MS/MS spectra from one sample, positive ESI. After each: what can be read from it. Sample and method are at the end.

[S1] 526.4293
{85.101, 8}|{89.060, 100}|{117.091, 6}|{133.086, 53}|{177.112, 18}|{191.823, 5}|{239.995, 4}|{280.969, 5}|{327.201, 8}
Ion C27H60NO8+, likely [M+NH4]+ of C27H56O8; structure open. Likely class: Organooxygen compounds. Estimated probability 0.97. RT = 335 s.
Chance of each structure for C27H56O8 [M+NH4]+: CCCCCCCCCCCCCOCCOCCOCCOCCOCCOCCOCCO: 19%; CCCCCCCCCCCC(C)OCCOCCOCCOCCOCCOCCOCCO (in silico): 10%; something else: 71%
Assigned peaks: 85.101 C6H13+; 117.091 C6H13O2+; 327.201 C14H31O8+ (C13H29N lost)

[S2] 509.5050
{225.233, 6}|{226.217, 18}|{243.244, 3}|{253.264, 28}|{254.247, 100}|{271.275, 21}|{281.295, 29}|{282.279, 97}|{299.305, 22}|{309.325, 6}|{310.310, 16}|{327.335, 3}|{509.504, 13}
Ion C32H65N2O2+, likely [M+H]+ of C32H64N2O2; structure open. Likely class: Fatty Acyls. Estimated probability 0.94. RT = 339 s.
Chance of each structure for C32H64N2O2 [M+H]+: N-[2-(tetradecanoylamino)ethyl]hexadecanamide, CCCCCCCCCCCCCCCC(=O)NCCNC(=O)CCCCCCCCCCCCC: 50%; something else: 50%
Assigned peaks: 225.233 C14H29N2+; 226.217 C14H28NO+; 253.264 C16H33N2+; 254.247 C16H32NO+; 271.275 C16H35N2O+; 281.295 C18H37N2+; 282.279 C18H36NO+; 299.305 C18H39N2O+; 309.325 C20H41N2+; 310.310 C20H40NO+ (C12H25NO lost); 509.504 C32H65N2O2+ precursor

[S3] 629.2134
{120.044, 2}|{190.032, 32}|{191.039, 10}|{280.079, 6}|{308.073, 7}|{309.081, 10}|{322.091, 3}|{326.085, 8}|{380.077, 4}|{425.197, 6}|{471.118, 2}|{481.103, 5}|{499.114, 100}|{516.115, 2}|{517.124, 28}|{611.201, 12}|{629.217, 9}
Ion C29H36F3N2O8S+; neutral C29H35F3N2O8S, RDBE 12; structure open. RT = 342 s.
Assigned peaks: 481.103 C22H20F3N2O5S+ (C7H16O3 lost); 499.114 C22H22F3N2O6S+ (C7H14O2 lost); 517.124 C22H24F3N2O7S+ (C7H12O lost); 611.201 C29H34F3N2O7S+ (H2O lost); 629.217 C29H36F3N2O8S+ precursor

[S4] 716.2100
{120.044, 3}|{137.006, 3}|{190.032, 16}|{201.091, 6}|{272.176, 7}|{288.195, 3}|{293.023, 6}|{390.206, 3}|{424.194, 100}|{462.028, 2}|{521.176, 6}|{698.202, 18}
Formula only (level 4): C31H36F3N3O11S, [M+H]+. RT = 347 s.
Assigned peaks: 698.202 C31H35F3N3O10S+ (H2O lost)

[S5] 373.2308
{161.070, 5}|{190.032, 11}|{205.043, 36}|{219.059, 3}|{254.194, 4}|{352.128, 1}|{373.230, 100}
Formula C22H32N2OS ([M+H]+), rings plus double bonds: 8. No structure assigned. RT = 365 s.
Assigned peaks: 161.070 C9H9N2O+; 190.032 C10H8NOS+ (C12H25N lost); 205.043 C10H9N2OS+ (C12H24 lost); 219.059 C11H11N2OS+ (C11H22 lost); 254.194 C15H28NS+ (C7H5NO lost); 373.230 C22H33N2OS+ precursor

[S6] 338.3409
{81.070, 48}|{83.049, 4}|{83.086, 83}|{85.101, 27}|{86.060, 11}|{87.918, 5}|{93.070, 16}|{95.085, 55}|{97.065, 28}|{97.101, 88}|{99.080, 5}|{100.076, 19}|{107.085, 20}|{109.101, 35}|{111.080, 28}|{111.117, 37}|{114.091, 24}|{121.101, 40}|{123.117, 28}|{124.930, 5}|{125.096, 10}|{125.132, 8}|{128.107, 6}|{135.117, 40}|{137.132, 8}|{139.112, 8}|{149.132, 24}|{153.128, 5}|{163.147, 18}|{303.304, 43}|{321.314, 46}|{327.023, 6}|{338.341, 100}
The ion is C22H44NO+. Likely class: Fatty Acyls. May be an in-source fragment. Estimated probability 1.00. RT = 369 s.
Assigned peaks: 81.070 C6H9+; 83.049 C5H7O+; 83.086 C6H11+; 85.101 C6H13+; 86.060 C4H8NO+; 93.070 C7H9+; 95.085 C7H11+; 97.065 C6H9O+; 97.101 C7H13+; 99.080 C6H11O+; 100.076 C5H10NO+; 107.085 C8H11+; 109.101 C8H13+; 111.080 C7H11O+; 111.117 C8H15+; 114.091 C6H12NO+; 121.101 C9H13+; 123.117 C9H15+; 125.096 C8H13O+; 125.132 C9H17+; 128.107 C7H14NO+; 135.117 C10H15+; 137.132 C10H17+; 139.112 C9H15O+ (C13H29N lost); 149.132 C11H17+ (C11H27NO lost); 153.128 C10H17O+ (C12H27N lost); 163.147 C12H19+ (C10H25NO lost); 303.304 C22H39+ (H2O + NH3 lost); 321.314 C22H41O+ (NH3 lost); 338.341 C22H44NO+ precursor

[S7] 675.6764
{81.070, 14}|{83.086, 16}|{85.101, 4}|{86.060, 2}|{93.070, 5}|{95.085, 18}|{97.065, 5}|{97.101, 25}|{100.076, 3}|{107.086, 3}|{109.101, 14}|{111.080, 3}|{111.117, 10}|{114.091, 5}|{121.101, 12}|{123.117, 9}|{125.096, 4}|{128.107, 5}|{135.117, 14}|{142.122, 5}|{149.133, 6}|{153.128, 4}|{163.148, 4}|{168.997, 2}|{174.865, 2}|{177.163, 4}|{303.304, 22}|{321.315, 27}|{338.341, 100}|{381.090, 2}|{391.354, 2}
The ion is C44H87N2O2+. Likely class: Fatty Acyls. Estimated probability 0.99. RT = 372 s.
Assigned peaks: 81.070 C6H9+; 83.086 C6H11+; 93.070 C7H9+; 95.085 C7H11+; 97.065 C6H9O+; 97.101 C7H13+; 109.101 C8H13+; 111.117 C8H15+; 114.091 C6H12NO+; 121.101 C9H13+; 123.117 C9H15+; 128.107 C7H14NO+; 135.117 C10H15+; 142.122 C8H16NO+; 149.133 C11H17+; 303.304 C22H39+; 321.315 C22H41O+; 338.341 C22H44NO+

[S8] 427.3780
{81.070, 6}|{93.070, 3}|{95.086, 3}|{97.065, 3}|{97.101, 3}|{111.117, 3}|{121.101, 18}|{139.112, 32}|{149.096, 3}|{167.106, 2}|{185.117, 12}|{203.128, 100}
Ion C26H51O4+, likely [M+H]+ of C26H50O4; structure open. Likely class: Fatty Acyls. Estimated probability 0.99. RT = 383 s.
Chance of each structure for C26H50O4 [M+H]+: bis (2ethylhexyl) sebacate, CCCCC(CC)COC(=O)CCCCCCCCC(=O)OCC(CC)CCCC: 23%; Dioctyl sebacate, CCCCCCCCOC(=O)CCCCCCCCC(=O)OCCCCCCCC: 9%; 10-O-(2-ethylhexyl) 1-O-octyl decanedioate, CCCCCCCCOC(=O)CCCCCCCCC(=O)OCC(CC)CCCC: 5%; bis(6-methylheptyl) decanedioate, CC(C)CCCCCOC(=O)CCCCCCCCC(=O)OCCCCCC(C)C: 4%; something else: 59%
Assigned peaks: 81.070 C6H9+; 121.101 C9H13+; 139.112 C9H15O+; 185.117 C10H17O3+; 203.128 C10H19O4+

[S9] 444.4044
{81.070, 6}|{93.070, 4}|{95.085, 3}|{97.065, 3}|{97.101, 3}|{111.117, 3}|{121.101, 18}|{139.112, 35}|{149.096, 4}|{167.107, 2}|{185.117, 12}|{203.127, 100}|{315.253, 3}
The ion is C26H54NO4+. Likely class: Fatty Acyls. Estimated probability 1.00. RT = 383 s.
Assigned peaks: 81.070 C6H9+; 121.101 C9H13+; 139.112 C9H15O+; 185.117 C10H17O3+; 203.127 C10H19O4+

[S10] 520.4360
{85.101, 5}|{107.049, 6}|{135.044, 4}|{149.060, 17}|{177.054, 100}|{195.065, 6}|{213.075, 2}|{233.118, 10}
Ion C32H58NO4+, likely [M+NH4]+ of C32H54O4; structure open. Estimated probability 0.93. RT = 416 s.
Assigned peaks: 85.101 C6H13+; 107.049 C7H7O+; 135.044 C8H7O2+; 149.060 C9H9O2+; 177.054 C10H9O3+; 195.065 C10H11O4+; 233.118 C14H17O3+

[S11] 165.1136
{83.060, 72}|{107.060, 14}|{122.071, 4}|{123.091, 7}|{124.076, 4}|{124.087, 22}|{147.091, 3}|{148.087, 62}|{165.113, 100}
The ion is C8H13N4+. Estimated probability 1.00. RT = 461 s.
Assigned peaks: 83.060 C4H7N2+ (C4H6N2 lost); 107.060 C6H7N2+ (C2H6N2 lost); 122.071 C6H8N3+ (C2H5N lost); 123.091 C7H11N2+ (CH2N2 lost); 124.087 C6H10N3+ (C2H3N lost); 148.087 C8H10N3+ (NH3 lost); 165.113 C8H13N4+ precursor

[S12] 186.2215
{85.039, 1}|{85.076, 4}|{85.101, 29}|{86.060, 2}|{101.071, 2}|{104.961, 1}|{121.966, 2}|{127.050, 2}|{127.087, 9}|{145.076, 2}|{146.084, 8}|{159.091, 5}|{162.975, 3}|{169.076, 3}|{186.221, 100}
The ion is C12H28N+. Likely class: Organonitrogen compounds. Estimated probability 0.99. RT = 461 s.
Assigned peaks: 85.101 C6H13+ (C6H15N lost); 186.221 C12H28N+ precursor

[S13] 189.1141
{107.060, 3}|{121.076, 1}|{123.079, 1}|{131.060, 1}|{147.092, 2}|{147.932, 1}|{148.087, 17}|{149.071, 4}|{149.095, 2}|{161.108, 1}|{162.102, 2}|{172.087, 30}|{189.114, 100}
The ion is C10H13N4+. Estimated probability 1.00. RT = 461 s.
Assigned peaks: 107.060 C6H7N2+ (C4H6N2 lost); 131.060 C8H7N2+ (C2H6N2 lost); 147.092 C9H11N2+ (CH2N2 lost); 148.087 C8H10N3+ (C2H3N lost); 162.102 C9H12N3+ (HCN lost); 172.087 C10H10N3+ (NH3 lost); 189.114 C10H13N4+ precursor

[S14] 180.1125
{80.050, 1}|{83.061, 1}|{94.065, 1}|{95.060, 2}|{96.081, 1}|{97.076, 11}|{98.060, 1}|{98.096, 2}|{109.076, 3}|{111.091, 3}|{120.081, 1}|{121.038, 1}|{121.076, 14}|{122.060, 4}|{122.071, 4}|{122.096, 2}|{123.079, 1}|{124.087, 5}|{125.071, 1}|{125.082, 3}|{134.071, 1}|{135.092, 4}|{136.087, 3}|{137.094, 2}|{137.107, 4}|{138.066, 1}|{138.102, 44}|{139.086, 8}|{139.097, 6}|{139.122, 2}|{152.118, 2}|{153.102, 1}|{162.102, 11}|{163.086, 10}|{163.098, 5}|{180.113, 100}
Ion C9H14N3O+, likely [M+H]+ of C9H13N3O; structure open. Estimated probability 0.81. RT = 461 s.
Assigned peaks: 95.060 C5H7N2+ (C4H7NO lost); 97.076 C5H9N2+ (C4H5NO lost); 109.076 C6H9N2+ (C3H5NO lost); 111.091 C6H11N2+ (C3H3NO lost); 121.076 C7H9N2+ (C2H5NO lost); 122.060 C7H8NO+ (C2H6N2 lost); 122.071 C6H8N3+ (C3H6O lost); 124.087 C6H10N3+ (C3H4O lost); 135.092 C8H11N2+ (CH3NO lost); 136.087 C7H10N3+ (C2H4O lost); 137.107 C8H13N2+ (HNCO lost); 138.102 C7H12N3+ (C2H2O lost); 139.086 C7H11N2O+ (C2H3N lost); 152.118 C8H14N3+ (CO lost); 162.102 C9H12N3+ (H2O lost); 163.086 C9H11N2O+ (NH3 lost); 180.113 C9H14N3O+ precursor

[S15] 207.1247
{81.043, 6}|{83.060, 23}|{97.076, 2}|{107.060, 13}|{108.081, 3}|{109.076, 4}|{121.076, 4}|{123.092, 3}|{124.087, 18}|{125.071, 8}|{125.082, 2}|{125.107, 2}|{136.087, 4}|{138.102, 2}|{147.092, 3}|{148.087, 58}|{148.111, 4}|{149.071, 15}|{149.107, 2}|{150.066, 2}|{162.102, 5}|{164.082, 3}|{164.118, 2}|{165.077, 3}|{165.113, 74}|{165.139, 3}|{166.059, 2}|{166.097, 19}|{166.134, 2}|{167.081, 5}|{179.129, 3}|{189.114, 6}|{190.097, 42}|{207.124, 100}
The ion is C10H15N4O+. Estimated probability 1.00. RT = 462 s.
Assigned peaks: 83.060 C4H7N2+ (C6H8N2O lost); 107.060 C6H7N2+ (C4H8N2O lost); 109.076 C6H9N2+ (C4H6N2O lost); 121.076 C7H9N2+ (C3H6N2O lost); 123.092 C7H11N2+ (C3H4N2O lost); 124.087 C6H10N3+ (C4H5NO lost); 125.071 C6H9N2O+ (C4H6N2 lost); 136.087 C7H10N3+ (C3H5NO lost); 148.087 C8H10N3+ (C2H5NO lost); 149.071 C8H9N2O+ (C2H6N2 lost); 162.102 C9H12N3+ (CH3NO lost); 165.113 C8H13N4+ (C2H2O lost); 166.097 C8H12N3O+ (C2H3N lost); 189.114 C10H13N4+ (H2O lost); 190.097 C10H12N3O+ (NH3 lost); 207.124 C10H15N4O+ precursor

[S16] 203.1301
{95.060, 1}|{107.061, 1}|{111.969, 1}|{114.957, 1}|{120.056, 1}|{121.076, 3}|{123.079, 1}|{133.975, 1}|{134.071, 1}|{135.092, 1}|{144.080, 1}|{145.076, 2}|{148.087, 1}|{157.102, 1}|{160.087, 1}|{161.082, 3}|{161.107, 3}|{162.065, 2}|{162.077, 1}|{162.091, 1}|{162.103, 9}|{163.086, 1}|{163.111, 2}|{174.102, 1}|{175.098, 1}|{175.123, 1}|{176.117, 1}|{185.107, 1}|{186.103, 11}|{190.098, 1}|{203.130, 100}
Best ion formula, uncertain: C11H15N4+. Estimated probability 0.84. RT = 463 s.
Assigned peaks: 95.060 C5H7N2+ (C6H8N2 lost); 107.061 C6H7N2+ (C5H8N2 lost); 120.056 C6H6N3+ (C5H9N lost); 121.076 C7H9N2+ (C4H6N2 lost); 134.071 C7H8N3+ (C4H7N lost); 135.092 C8H11N2+ (C3H4N2 lost); 144.080 C10H10N+ (CH5N3 lost); 145.076 C9H9N2+ (C2H6N2 lost); 148.087 C8H10N3+ (C3H5N lost); 160.087 C9H10N3+ (C2H5N lost); 161.082 C8H9N4+ (C3H6 lost); 161.107 C10H13N2+ (CH2N2 lost); 162.091 C8H10N4+•; 162.103 C9H12N3+ (C2H3N lost); 163.111 C9H13N3+•; 174.102 C10H12N3+ (CH3N lost); 175.098 C9H11N4+ (C2H4 lost); 176.117 C10H14N3+ (HCN lost); 186.103 C11H12N3+ (NH3 lost); 203.130 C11H15N4+ precursor

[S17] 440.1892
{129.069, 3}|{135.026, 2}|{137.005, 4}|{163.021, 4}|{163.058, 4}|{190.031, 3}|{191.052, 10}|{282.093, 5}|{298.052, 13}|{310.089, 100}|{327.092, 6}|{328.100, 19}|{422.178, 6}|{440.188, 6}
Best ion formula, uncertain: C25H30NO4S+. Estimated probability 0.65. RT = 465 s.
Assigned peaks: 137.005 C7H5OS+; 191.052 C11H11OS+; 282.093 C17H16NOS+ (C8H14O3 lost); 298.052 C16H12NO3S+ (C9H18O lost); 310.089 C18H16NO2S+ (C7H14O2 lost); 328.100 C18H18NO3S+ (C7H12O lost); 422.178 C25H28NO3S+ (H2O lost); 440.188 C25H30NO4S+ precursor

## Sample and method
Organism or sample type: Pseudomonas
Mass spectrometer: Q Exactive
Sample: fraction: 12
Study: Fractions Pseudomonas
Accession: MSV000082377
